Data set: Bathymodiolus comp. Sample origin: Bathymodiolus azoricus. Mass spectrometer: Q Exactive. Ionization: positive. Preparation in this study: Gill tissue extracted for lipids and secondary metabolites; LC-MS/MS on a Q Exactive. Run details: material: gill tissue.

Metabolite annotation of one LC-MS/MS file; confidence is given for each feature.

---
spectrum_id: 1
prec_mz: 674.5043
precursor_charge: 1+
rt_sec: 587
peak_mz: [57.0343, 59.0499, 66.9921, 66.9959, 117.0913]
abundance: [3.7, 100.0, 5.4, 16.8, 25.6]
label: [null, "C3H7O+", null, null, "C6H13O2+"]
Call: [M+NH4]+ of C33H68O12: PPG (11), CC(O)COC(C)COC(C)COC(C)COC(C)COC(C)COC(C)COC(C)COC(C)COC(C)COC(C)CO.
Structure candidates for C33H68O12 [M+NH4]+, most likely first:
PPG (11), CC(O)COC(C)COC(C)COC(C)COC(C)COC(C)COC(C)COC(C)COC(C)COC(C)COC(C)CO: 0.91
not listed: 0.09

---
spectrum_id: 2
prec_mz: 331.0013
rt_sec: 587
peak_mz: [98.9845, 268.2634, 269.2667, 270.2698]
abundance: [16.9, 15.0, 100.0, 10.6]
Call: Not annotated.

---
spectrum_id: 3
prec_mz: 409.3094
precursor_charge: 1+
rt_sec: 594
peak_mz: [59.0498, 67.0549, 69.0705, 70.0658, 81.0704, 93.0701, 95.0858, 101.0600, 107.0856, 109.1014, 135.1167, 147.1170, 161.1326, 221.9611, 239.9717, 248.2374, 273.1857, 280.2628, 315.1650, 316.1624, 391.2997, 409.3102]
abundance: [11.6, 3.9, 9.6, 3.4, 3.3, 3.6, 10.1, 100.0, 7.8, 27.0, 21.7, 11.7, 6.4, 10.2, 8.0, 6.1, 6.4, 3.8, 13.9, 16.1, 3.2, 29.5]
label: ["C3H7O+", null, "C5H9+", null, null, null, "C7H11+", "C5H9O2+", "C8H11+", "C8H13+", "C10H15+", "C11H15+", "C12H17+", null, null, null, "C18H25O2+ loss of C10H16", null, null, null, null, "precursor"]
Call: Best ion formula, uncertain: C28H41O2+.

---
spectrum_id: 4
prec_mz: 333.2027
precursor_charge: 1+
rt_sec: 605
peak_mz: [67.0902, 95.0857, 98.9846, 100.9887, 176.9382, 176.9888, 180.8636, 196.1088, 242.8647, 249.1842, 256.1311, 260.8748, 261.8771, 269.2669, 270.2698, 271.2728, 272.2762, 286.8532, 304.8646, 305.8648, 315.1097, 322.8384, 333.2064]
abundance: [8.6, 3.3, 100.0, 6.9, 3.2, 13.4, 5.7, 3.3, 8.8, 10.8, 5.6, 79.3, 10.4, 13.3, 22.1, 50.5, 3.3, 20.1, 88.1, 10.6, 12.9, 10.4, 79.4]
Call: Unknown.

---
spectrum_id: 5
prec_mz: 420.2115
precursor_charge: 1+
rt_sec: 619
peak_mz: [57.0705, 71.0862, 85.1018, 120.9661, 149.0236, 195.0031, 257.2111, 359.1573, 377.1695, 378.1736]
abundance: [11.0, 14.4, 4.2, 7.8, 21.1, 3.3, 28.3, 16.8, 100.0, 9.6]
label: ["C4H9+", "C5H11+", "C6H13+", null, "C8H5O3+", null, "C15H29O3+ loss of C2H7NNaO4P", null, "C15H31NaO7P+ loss of C2H5N", null]
Call: Lipid LPE 12:0 (C17H36NO7P, [M+Na]+); chains and positions are not fixed.

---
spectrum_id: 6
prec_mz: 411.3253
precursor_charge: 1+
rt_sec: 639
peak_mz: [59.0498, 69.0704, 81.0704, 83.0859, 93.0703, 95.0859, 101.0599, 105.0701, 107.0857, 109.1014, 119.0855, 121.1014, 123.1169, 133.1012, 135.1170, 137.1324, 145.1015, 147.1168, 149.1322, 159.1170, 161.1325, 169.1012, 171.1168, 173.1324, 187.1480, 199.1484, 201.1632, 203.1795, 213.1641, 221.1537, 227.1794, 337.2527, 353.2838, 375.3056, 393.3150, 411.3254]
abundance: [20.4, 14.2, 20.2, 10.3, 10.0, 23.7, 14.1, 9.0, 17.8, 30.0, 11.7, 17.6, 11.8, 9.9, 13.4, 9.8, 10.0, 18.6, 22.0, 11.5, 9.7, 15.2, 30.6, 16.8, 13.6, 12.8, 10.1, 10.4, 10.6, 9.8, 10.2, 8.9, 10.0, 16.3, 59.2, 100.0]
label: ["C3H7O+", "C5H9+", "C6H9+", "C6H11+", "C7H9+", "C7H11+", "C5H9O2+", "C8H9+", "C8H11+", "C8H13+", "C9H11+", "C9H13+", "C9H15+", "C10H13+", "C10H15+", "C10H17+", "C11H13+", "C11H15+", "C11H17+", "C12H15+", "C12H17+", "C13H13+", "C13H15+", "C13H17+", "C14H19+", "C15H19+", null, "C15H23+", "C16H21+ loss of C12H22O2", "C14H21O2+ loss of C14H22", "C17H23+ loss of C11H20O2", "C24H33O+ loss of C4H10O", "C25H37O+ loss of C3H6O", "C28H39+ loss of 2 H2O", "C28H41O+ loss of H2O", "precursor"]
Call: The ion is C28H43O2+.

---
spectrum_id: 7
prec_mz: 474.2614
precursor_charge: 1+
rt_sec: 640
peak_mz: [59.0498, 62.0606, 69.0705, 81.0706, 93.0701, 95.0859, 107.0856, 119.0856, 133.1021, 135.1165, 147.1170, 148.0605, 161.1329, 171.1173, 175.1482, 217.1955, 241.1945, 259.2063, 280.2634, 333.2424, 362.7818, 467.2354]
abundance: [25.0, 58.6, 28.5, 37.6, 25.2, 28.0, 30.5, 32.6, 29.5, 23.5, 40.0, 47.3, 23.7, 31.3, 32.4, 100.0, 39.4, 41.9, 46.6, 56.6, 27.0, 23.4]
label: ["C3H7O+", "C2H8NO+", "C5H9+", "C6H9+", "C7H9+", "C7H11+", "C8H11+", "C9H11+", "C10H13+", "C10H15+", "C11H15+", "C5H10NO4+", "C12H17+", "C13H15+", "C13H19+", "C16H25+", null, "C18H27O+", "C18H34NO+ loss of C5H7O6P", "C21H33O3+ loss of C2H8NO4P", null, null]
Call: lysophosphatidylethanolamine; LPE 18:4; C23H40NO7P; [M+H]+. Double-bond position and branching are not determined.

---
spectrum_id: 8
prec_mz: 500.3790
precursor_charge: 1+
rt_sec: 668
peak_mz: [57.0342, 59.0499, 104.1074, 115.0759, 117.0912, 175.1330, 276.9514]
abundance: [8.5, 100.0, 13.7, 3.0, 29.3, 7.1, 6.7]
label: ["C3H5O+", "C3H7O+", null, null, "C6H13O2+", "C9H19O3+", null]
Call: PPG (8), CC(O)COC(C)COC(C)COC(C)COC(C)COC(C)COC(C)COC(C)CO or a close isomer (C24H50O9, [M+NH4]+).
Structure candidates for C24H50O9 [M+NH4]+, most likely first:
PPG (8), CC(O)COC(C)COC(C)COC(C)COC(C)COC(C)COC(C)COC(C)CO: 0.39
CC(O)COC(C)COC(C)COC(C)COCC(C)OCC(C)OCC(C)OCC(C)O: 0.10
not listed: 0.51

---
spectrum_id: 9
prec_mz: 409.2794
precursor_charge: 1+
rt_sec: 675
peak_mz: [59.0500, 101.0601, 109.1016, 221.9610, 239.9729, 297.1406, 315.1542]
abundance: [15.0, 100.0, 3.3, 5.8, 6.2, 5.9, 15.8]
label: ["C3H7O+", "C5H9O2+", null, null, null, null, null]
Call: The ion is C20H41O8+.
Structure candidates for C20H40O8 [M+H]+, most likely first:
CC(=O)OCC(C)OCC(C)OCC(C)OCC(C)OCC(C)OCC(C)O (in silico): 0.11
CC(=O)OC(C)COC(C)COC(C)COC(C)COC(C)COC(C)CO (in silico): 0.08
not listed: 0.81

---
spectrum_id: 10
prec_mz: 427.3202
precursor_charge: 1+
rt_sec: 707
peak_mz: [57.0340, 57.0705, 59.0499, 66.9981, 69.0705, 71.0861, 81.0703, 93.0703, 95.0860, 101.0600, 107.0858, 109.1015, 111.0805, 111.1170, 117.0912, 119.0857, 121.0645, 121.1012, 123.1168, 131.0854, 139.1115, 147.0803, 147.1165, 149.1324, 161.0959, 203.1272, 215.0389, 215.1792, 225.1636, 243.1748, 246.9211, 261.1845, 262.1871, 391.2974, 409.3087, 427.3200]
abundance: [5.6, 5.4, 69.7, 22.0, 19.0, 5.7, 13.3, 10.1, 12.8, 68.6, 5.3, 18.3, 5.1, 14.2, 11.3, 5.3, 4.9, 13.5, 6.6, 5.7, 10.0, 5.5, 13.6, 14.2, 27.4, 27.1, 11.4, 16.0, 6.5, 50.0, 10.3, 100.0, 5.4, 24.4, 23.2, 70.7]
label: ["C3H5O+", "C4H9+", "C3H7O+", null, "C5H9+", "C5H11+", "C6H9+", "C7H9+", "C7H11+", "C5H9O2+", "C8H11+", "C8H13+", "C7H11O+", "C8H15+", "C6H13O2+", "C9H11+", "C8H9O+", "C9H13+", "C9H15+", "C10H11+", "C9H15O+", "C10H11O+", "C11H15+", "C11H17+", "C11H13O+", null, null, "C16H23+", "C17H21+", "C17H23O+ loss of C11H20O2", null, "C17H25O2+ loss of C11H18O", null, null, null, "precursor"]
Call: The ion is C28H43O3+.

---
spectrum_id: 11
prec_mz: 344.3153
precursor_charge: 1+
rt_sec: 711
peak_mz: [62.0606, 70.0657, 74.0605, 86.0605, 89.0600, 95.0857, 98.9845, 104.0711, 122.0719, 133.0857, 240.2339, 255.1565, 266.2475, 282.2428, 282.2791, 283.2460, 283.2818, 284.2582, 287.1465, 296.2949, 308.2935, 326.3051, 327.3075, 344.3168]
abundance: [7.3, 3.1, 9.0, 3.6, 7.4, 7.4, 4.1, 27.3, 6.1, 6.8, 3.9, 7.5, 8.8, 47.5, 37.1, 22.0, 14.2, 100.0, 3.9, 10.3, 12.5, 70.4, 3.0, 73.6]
label: ["C2H8NO+", null, "C3H8NO+", null, null, "C7H11+", null, "C4H10NO2+", null, null, null, null, "C17H32NO+ loss of C3H10O2", "C17H32NO2+ loss of C3H10O", "C18H36NO+ loss of C2H6O2", null, null, "C17H34NO2+ loss of C3H8O", null, "C19H38NO+ loss of CH4O2", null, "C20H40NO2+ loss of H2O", null, "precursor"]
Call: C20H42NO3+; most likely C20H41NO3 as [M+H]+. No structure assigned.

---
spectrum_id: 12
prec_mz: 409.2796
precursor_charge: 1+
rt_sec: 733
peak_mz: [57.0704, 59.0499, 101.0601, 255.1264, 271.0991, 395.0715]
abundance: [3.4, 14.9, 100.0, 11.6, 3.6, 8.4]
label: [null, "C3H7O+", "C5H9O2+", null, null, null]
Call: The ion is C20H41O8+.
Structure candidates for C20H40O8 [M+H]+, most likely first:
CC(=O)OCC(C)OCC(C)OCC(C)OCC(C)OCC(C)OCC(C)O (in silico): 0.11
CC(=O)OC(C)COC(C)COC(C)COC(C)COC(C)COC(C)CO (in silico): 0.08
not listed: 0.81
